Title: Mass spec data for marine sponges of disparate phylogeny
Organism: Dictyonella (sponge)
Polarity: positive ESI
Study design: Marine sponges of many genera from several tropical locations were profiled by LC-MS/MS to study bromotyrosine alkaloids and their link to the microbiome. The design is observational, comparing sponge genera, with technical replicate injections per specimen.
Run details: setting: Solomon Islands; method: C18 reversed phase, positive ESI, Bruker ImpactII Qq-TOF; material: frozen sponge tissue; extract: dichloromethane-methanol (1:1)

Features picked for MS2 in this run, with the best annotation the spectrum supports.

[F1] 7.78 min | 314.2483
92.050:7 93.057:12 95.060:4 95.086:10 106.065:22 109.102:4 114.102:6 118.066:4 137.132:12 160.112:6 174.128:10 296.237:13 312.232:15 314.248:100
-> C21H32NO+; most likely C21H31NO as [M+H]+. No structure assigned. Confidence 0.85.
Annotated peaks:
  314.248 C21H32NO+ (precursor)
  296.237 C21H30N+ loss of H2O
  174.128 C12H16N+
  160.112 C11H14N+
  118.066 C8H8N+
  109.102 C8H13+
  106.065 C7H8N+
  95.086 C7H11+
  92.050 C6H6N+

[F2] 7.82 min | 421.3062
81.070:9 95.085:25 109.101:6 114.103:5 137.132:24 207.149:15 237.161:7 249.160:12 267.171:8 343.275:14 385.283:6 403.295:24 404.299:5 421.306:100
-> C24H41N2O4+; most likely C24H40N2O4 as [M+H]+. No structure assigned. Confidence 0.78.
Annotated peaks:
  421.306 C24H41N2O4+ (precursor)
  403.295 C24H39N2O3+ loss of H2O
  385.283 C24H37N2O2+ loss of 2 H2O
  343.275 C22H35N2O+ loss of C2H6O3
  267.171 C14H23N2O3+
  249.160 C14H21N2O2+
  237.161 C13H21N2O2+
  207.149 C12H19N2O+
  109.101 C8H13+
  95.085 C7H11+
  81.070 C6H9+

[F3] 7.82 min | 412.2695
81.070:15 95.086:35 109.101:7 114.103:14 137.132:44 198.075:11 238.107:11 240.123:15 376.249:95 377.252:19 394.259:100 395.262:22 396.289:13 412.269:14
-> C22H38NO6+; most likely C22H37NO6 as [M+H]+. No structure assigned. Confidence 0.72.
Annotated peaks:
  412.269 C22H38NO6+ (precursor)
  394.259 C22H36NO5+ loss of H2O
  376.249 C22H34NO4+ loss of 2 H2O
  240.123 C12H18NO4+
  238.107 C12H16NO4+
  198.075 C9H12NO4+
  109.101 C8H13+
  95.086 C7H11+
  81.070 C6H9+

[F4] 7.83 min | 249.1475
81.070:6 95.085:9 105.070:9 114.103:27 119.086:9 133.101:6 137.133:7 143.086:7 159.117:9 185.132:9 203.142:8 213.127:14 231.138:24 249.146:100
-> The ion is C15H21O3+. Likely class: Prenol lipids. Confidence 0.99.
Annotated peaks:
  249.146 C15H21O3+ (precursor)
  231.138 C15H19O2+ loss of H2O
  213.127 C15H17O+ loss of 2 H2O
  203.142 C14H19O+ loss of CH2O2
  185.132 C14H17+ loss of CH2O2 + H2O
  159.117 C12H15+ loss of C3H6O3
  143.086 C11H11+
  133.101 C10H13+
  119.086 C9H11+
  105.070 C8H9+
  95.085 C7H11+
  81.070 C6H9+

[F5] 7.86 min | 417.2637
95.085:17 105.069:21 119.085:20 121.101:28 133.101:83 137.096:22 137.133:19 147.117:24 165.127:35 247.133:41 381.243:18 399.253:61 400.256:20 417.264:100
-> The ion is C25H37O5+. Confidence 1.00.
Annotated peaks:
  417.264 C25H37O5+ (precursor)
  399.253 C25H35O4+ loss of H2O
  381.243 C25H33O3+ loss of 2 H2O
  247.133 C15H19O3+
  165.127 C11H17O+
  147.117 C11H15+
  137.096 C9H13O+
  133.101 C10H13+
  121.101 C9H13+
  119.085 C9H11+
  105.069 C8H9+
  95.085 C7H11+

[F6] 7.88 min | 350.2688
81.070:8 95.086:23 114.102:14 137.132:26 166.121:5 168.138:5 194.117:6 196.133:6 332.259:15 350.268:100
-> C21H36NO3+; most likely C21H35NO3 as [M+H]+. No structure assigned. Confidence 0.73.
Annotated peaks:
  350.268 C21H36NO3+ (precursor)
  332.259 C21H34NO2+ loss of H2O
  196.133 C11H18NO2+
  194.117 C11H16NO2+
  168.138 C10H18NO+
  166.121 C10H16NO+
  95.086 C7H11+
  81.070 C6H9+

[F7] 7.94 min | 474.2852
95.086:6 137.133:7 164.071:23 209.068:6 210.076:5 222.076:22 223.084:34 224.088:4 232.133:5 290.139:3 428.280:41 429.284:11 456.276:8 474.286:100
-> C27H40NO6+; most likely C27H39NO6 as [M+H]+. No structure assigned. Confidence 0.83.
Annotated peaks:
  474.286 C27H40NO6+ (precursor)
  456.276 C27H38NO5+ loss of H2O
  428.280 C26H38NO4+ loss of CH2O2
  290.139 C16H20NO4+
  232.133 C14H18NO2+
  222.076 C11H12NO4+
  210.076 C10H12NO4+
  164.071 C9H10NO2+
  95.086 C7H11+

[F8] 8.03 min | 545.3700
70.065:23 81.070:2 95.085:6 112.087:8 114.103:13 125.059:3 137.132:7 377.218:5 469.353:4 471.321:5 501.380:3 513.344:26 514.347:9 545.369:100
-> C30H49N4O5+; most likely C30H48N4O5 as [M+H]+. No structure assigned. Confidence 0.90.
Annotated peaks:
  545.369 C30H49N4O5+ (precursor)
  513.344 C29H45N4O4+ loss of CH4O
  501.380 C29H49N4O3+ loss of CO2
  471.321 C28H43N2O4+ loss of C2H6N2O
  469.353 C28H45N4O2+ loss of C2H4O3
  377.218 C19H29N4O4+
  125.059 C7H9O2+
  114.103 C5H12N3+
  112.087 C5H10N3+
  95.085 C7H11+
  81.070 C6H9+
  70.065 C4H8N+

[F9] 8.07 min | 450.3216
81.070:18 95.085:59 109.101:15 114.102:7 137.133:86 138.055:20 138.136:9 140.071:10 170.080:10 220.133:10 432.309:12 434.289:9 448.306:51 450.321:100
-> The ion is C26H44NO5+. Confidence 0.99.
Annotated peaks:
  450.321 C26H44NO5+ (precursor)
  434.289 C25H40NO5+ loss of CH4
  432.309 C26H42NO4+ loss of H2O
  220.133 C13H18NO2+
  170.080 C8H12NO3+
  140.071 C7H10NO2+
  138.055 C7H8NO2+
  109.101 C8H13+
  95.085 C7H11+
  81.070 C6H9+

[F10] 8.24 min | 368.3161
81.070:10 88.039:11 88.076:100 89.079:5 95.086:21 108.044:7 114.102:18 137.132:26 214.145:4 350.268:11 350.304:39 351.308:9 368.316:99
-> C22H42NO3+; most likely C22H41NO3 as [M+H]+. No structure assigned. Confidence 0.92.
Annotated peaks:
  368.316 C22H42NO3+ (precursor)
  350.304 C22H40NO2+ loss of H2O
  214.145 C11H20NO3+
  108.044 C6H6NO+
  95.086 C7H11+
  88.076 C4H10NO+
  88.039 C3H6NO2+
  81.070 C6H9+

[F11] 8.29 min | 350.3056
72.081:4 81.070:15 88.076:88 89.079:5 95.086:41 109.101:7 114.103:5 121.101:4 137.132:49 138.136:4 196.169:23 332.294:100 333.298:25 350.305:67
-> The ion is C22H40NO2+. Confidence 1.00.
Annotated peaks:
  350.305 C22H40NO2+ (precursor)
  332.294 C22H38NO+ loss of H2O
  196.169 C12H22NO+
  121.101 C9H13+
  109.101 C8H13+
  95.086 C7H11+
  88.076 C4H10NO+
  81.070 C6H9+
  72.081 C4H10N+

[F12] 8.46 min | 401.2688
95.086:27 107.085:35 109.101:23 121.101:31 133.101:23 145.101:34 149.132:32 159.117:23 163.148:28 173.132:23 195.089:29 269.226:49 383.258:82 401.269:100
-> The ion is C25H37O4+. Confidence 0.99.
Annotated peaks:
  401.269 C25H37O4+ (precursor)
  383.258 C25H35O3+ loss of H2O
  269.226 C20H29+
  173.132 C13H17+
  163.148 C12H19+
  159.117 C12H15+
  149.132 C11H17+
  145.101 C11H13+
  133.101 C10H13+
  121.101 C9H13+
  109.101 C8H13+
  107.085 C8H11+
  95.086 C7H11+

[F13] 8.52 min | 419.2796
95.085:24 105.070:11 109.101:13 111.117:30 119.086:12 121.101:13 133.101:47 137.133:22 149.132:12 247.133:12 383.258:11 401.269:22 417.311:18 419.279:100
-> The ion is C25H39O5+. Confidence 0.99.
Annotated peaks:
  419.279 C25H39O5+ (precursor)
  401.269 C25H37O4+ loss of H2O
  383.258 C25H35O3+ loss of 2 H2O
  247.133 C15H19O3+
  149.132 C11H17+
  133.101 C10H13+
  121.101 C9H13+
  119.086 C9H11+
  111.117 C8H15+
  109.101 C8H13+
  105.070 C8H9+
  95.085 C7H11+

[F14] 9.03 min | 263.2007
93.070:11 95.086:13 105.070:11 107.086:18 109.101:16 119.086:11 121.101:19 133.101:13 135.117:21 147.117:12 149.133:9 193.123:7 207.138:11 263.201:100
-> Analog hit: FA 18:3;O | [M+H-H2O]+ | delta -14.0157 | -CH2. Ion formula C17H27O2+. The scaffold is a hypothesis.
Annotated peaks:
  263.201 C17H27O2+ (precursor)
  207.138 C13H19O2+ loss of C4H8
  193.123 C12H17O2+ loss of C5H10
  149.133 C11H17+
  147.117 C11H15+
  135.117 C10H15+
  133.101 C10H13+
  121.101 C9H13+
  119.086 C9H11+
  109.101 C8H13+
  107.086 C8H11+
  105.070 C8H9+
  95.086 C7H11+
  93.070 C7H9+

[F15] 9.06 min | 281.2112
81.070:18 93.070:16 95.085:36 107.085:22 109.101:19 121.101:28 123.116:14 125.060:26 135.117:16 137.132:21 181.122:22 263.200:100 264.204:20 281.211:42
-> The ion is C17H29O3+. Confidence 1.00.
Annotated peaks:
  281.211 C17H29O3+ (precursor)
  263.200 C17H27O2+ loss of H2O
  181.122 C11H17O2+
  135.117 C10H15+
  125.060 C7H9O2+
  123.116 C9H15+
  121.101 C9H13+
  109.101 C8H13+
  107.085 C8H11+
  95.085 C7H11+
  93.070 C7H9+
  81.070 C6H9+

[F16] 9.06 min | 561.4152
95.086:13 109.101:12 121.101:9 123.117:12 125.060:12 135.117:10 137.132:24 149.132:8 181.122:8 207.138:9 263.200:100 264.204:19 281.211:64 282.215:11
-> The ion is C34H57O6+. Confidence 0.99.
Annotated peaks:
  281.211 C17H29O3+
  263.200 C17H27O2+
  207.138 C13H19O2+
  181.122 C11H17O2+
  149.132 C11H17+
  135.117 C10H15+
  125.060 C7H9O2+
  123.117 C9H15+
  121.101 C9H13+
  109.101 C8H13+
  95.086 C7H11+

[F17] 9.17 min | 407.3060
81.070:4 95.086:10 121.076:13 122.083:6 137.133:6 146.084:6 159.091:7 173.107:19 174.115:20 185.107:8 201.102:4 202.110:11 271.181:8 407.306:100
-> Ion formula probably C27H39N2O+. Confidence 0.65.
Annotated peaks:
  407.306 C27H39N2O+ (precursor)
  271.181 C17H23N2O+
  201.102 C12H13N2O+
  185.107 C12H13N2+
  173.107 C11H13N2+
  159.091 C10H11N2+
  121.076 C7H9N2+
  95.086 C7H11+
  81.070 C6H9+

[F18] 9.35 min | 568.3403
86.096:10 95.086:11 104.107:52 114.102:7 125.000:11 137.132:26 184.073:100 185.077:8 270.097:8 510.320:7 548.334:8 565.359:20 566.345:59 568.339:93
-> Level 3: LPC 22:6 | C30H50NO7P | [M+H]+.
Annotated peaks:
  568.339 C30H51NO7P+ (precursor)
  184.073 C5H15NO4P+
  125.000 C2H6O4P+
  104.107 C5H14NO+
  95.086 C7H11+
  86.096 C5H12N+

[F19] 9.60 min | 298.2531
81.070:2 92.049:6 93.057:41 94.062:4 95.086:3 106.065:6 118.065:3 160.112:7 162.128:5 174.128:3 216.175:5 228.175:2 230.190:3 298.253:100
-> C21H32N+; most likely C21H31N as [M+H]+. No structure assigned. Confidence 0.92.
Ranked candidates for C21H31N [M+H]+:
  CC(=CCCc1cccnc1)CCC1=C(C)CCCC1(C)C, p=17%
  CC(C)=CCCC(C)=CCCC(C)=CCCc1cccnc1 (in silico), p=16%
  not listed, p=67%
Annotated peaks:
  298.253 C21H32N+ (precursor)
  230.190 C16H24N+ loss of C5H8
  228.175 C16H22N+ loss of C5H10
  216.175 C15H22N+ loss of C6H10
  174.128 C12H16N+
  162.128 C11H16N+
  160.112 C11H14N+
  118.065 C8H8N+
  106.065 C7H8N+
  95.086 C7H11+
  92.049 C6H6N+
  81.070 C6H9+

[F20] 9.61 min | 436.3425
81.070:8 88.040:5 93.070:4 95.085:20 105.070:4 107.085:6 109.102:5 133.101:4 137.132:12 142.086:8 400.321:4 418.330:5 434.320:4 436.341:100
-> C26H46NO4+; most likely C26H45NO4 as [M+H]+. No structure assigned. Confidence 0.73.
Annotated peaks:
  436.341 C26H46NO4+ (precursor)
  418.330 C26H44NO3+ loss of H2O
  400.321 C26H42NO2+ loss of 2 H2O
  142.086 C7H12NO2+
  133.101 C10H13+
  109.102 C8H13+
  107.085 C8H11+
  105.070 C8H9+
  95.085 C7H11+
  93.070 C7H9+
  88.040 C3H6NO2+
  81.070 C6H9+

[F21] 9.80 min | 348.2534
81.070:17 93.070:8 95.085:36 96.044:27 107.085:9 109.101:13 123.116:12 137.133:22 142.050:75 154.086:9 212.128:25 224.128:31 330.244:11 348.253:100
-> The ion is C21H34NO3+. Confidence 1.00.
Annotated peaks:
  348.253 C21H34NO3+ (precursor)
  330.244 C21H32NO2+ loss of H2O
  224.128 C12H18NO3+
  212.128 C11H18NO3+
  154.086 C8H12NO2+
  142.050 C6H8NO3+
  123.116 C9H15+
  109.101 C8H13+
  107.085 C8H11+
  96.044 C5H6NO+
  95.085 C7H11+
  93.070 C7H9+
  81.070 C6H9+

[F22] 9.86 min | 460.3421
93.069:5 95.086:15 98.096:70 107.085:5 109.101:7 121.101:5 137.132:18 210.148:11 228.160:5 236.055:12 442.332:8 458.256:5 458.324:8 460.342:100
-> The ion is C28H46NO4+. Confidence 0.93.
Annotated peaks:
  460.342 C28H46NO4+ (precursor)
  442.332 C28H44NO3+ loss of H2O
  228.160 C12H22NO3+
  210.148 C12H20NO2+
  121.101 C9H13+
  109.101 C8H13+
  107.085 C8H11+
  98.096 C6H12N+
  95.086 C7H11+
  93.069 C7H9+

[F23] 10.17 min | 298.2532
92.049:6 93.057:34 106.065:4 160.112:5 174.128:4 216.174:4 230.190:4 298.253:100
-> C21H32N+; most likely C21H31N as [M+H]+. No structure assigned. Confidence 0.92.
Ranked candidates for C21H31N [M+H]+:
  CC(=CCCc1cccnc1)CCC1=C(C)CCCC1(C)C, p=17%
  CC(C)=CCCC(C)=CCCC(C)=CCCc1cccnc1 (in silico), p=16%
  not listed, p=67%
Annotated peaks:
  298.253 C21H32N+ (precursor)
  230.190 C16H24N+ loss of C5H8
  216.174 C15H22N+ loss of C6H10
  174.128 C12H16N+
  160.112 C11H14N+
  106.065 C7H8N+
  92.049 C6H6N+

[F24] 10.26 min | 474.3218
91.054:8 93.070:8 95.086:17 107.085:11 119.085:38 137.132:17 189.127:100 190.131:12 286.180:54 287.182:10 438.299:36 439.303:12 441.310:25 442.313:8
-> The ion is C28H44NO5+. Confidence 0.95.
Annotated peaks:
  438.299 C28H40NO3+ loss of 2 H2O
  286.180 C18H24NO2+
  189.127 C13H17O+
  119.085 C9H11+
  107.085 C8H11+
  95.086 C7H11+
  93.070 C7H9+
  91.054 C7H7+

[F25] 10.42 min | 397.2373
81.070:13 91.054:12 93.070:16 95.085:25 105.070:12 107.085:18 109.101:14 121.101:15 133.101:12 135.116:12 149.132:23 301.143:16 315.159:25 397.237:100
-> Ion formula probably C25H33O4+. Confidence 0.65.
Annotated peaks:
  397.237 C25H33O4+ (precursor)
  315.159 C19H23O4+ loss of C6H10
  301.143 C18H21O4+ loss of C7H12
  149.132 C11H17+
  135.116 C10H15+
  133.101 C10H13+
  121.101 C9H13+
  109.101 C8H13+
  107.085 C8H11+
  105.070 C8H9+
  95.085 C7H11+
  93.070 C7H9+
  91.054 C7H7+
  81.070 C6H9+

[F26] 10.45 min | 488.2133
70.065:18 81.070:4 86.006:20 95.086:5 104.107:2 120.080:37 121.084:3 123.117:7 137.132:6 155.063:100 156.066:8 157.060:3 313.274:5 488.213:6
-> C26H35ClN3O2S+; most likely C26H34ClN3O2S as [M+H]+. No structure assigned. Likely class: Carboxylic acids and derivatives. Confidence 0.75.
Annotated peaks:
  488.213 C26H35ClN3O2S+ (precursor)
  123.117 C9H15+
  120.080 C8H10N+
  95.086 C7H11+
  86.006 C3H4NS+
  81.070 C6H9+
  70.065 C4H8N+

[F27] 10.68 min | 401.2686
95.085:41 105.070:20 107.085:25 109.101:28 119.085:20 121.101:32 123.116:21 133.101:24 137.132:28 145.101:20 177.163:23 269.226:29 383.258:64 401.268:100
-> The ion is C25H37O4+. Likely class: Prenol lipids. Confidence 1.00.
Annotated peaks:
  401.268 C25H37O4+ (precursor)
  383.258 C25H35O3+ loss of H2O
  269.226 C20H29+
  177.163 C13H21+
  145.101 C11H13+
  133.101 C10H13+
  123.116 C9H15+
  121.101 C9H13+
  119.085 C9H11+
  109.101 C8H13+
  107.085 C8H11+
  105.070 C8H9+
  95.085 C7H11+

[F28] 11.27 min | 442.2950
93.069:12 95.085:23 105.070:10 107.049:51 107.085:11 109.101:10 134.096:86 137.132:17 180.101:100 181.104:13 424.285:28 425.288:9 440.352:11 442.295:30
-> The ion is C27H40NO4+. Likely class: Macrolide lactams. Confidence 1.00.
Annotated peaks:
  442.295 C27H40NO4+ (precursor)
  424.285 C27H38NO3+ loss of H2O
  180.101 C10H14NO2+
  134.096 C9H12N+
  109.101 C8H13+
  107.085 C8H11+
  107.049 C7H7O+
  105.070 C8H9+
  95.085 C7H11+
  93.069 C7H9+

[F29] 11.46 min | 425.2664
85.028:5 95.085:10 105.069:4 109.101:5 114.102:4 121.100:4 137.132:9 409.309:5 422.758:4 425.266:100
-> The ion is C25H38NaO4+. This ion alone may not settle the call. Confidence 0.96.
Annotated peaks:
  425.266 C25H38NaO4+ (precursor)
  121.100 C9H13+
  109.101 C8H13+
  105.069 C8H9+
  95.085 C7H11+
  85.028 C4H5O2+

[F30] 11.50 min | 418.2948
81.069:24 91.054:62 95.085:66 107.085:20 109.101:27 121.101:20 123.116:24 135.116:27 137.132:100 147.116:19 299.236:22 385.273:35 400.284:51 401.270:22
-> The ion is C25H40NO4+. Confidence 0.99.
Annotated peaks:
  401.270 C25H37O4+ loss of NH3
  400.284 C25H38NO3+ loss of H2O
  299.236 C21H31O+
  147.116 C11H15+
  135.116 C10H15+
  123.116 C9H15+
  121.101 C9H13+
  109.101 C8H13+
  107.085 C8H11+
  95.085 C7H11+
  91.054 C7H7+
  81.069 C6H9+

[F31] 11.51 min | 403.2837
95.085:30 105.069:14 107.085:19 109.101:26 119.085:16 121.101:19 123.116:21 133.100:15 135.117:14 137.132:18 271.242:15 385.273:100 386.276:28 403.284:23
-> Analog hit: Deoxycholic acid | CC(CCC(=O)O)C1CCC2C3CCC4CC(O)CCC4(C)C3CC(O)C12C | [M+H-H2O]+ | delta +27.9949 | +CO. Ion formula C25H39O4+. Treat the relationship as a lead only.
Annotated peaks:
  403.284 C25H39O4+ (precursor)
  385.273 C25H37O3+ loss of H2O
  135.117 C10H15+
  133.100 C10H13+
  123.116 C9H15+
  121.101 C9H13+
  119.085 C9H11+
  109.101 C8H13+
  107.085 C8H11+
  105.069 C8H9+
  95.085 C7H11+

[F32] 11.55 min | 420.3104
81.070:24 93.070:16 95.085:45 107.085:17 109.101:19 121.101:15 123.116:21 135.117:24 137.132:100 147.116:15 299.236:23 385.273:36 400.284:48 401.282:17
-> The ion is C25H42NO4+. Likely class: Prenol lipids. Confidence 1.00.
Annotated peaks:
  385.273 C25H37O3+ loss of H2O + NH3
  299.236 C21H31O+
  147.116 C11H15+
  135.117 C10H15+
  123.116 C9H15+
  121.101 C9H13+
  109.101 C8H13+
  107.085 C8H11+
  95.085 C7H11+
  93.070 C7H9+
  81.070 C6H9+

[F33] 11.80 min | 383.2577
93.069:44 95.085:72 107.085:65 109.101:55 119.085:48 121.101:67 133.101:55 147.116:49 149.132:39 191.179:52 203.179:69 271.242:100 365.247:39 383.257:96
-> The ion is C25H35O3+. Confidence 0.96.
Annotated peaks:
  383.257 C25H35O3+ (precursor)
  365.247 C25H33O2+ loss of H2O
  271.242 C20H31+
  203.179 C15H23+
  191.179 C14H23+
  149.132 C11H17+
  147.116 C11H15+
  133.101 C10H13+
  121.101 C9H13+
  119.085 C9H11+
  109.101 C8H13+
  107.085 C8H11+
  95.085 C7H11+
  93.069 C7H9+
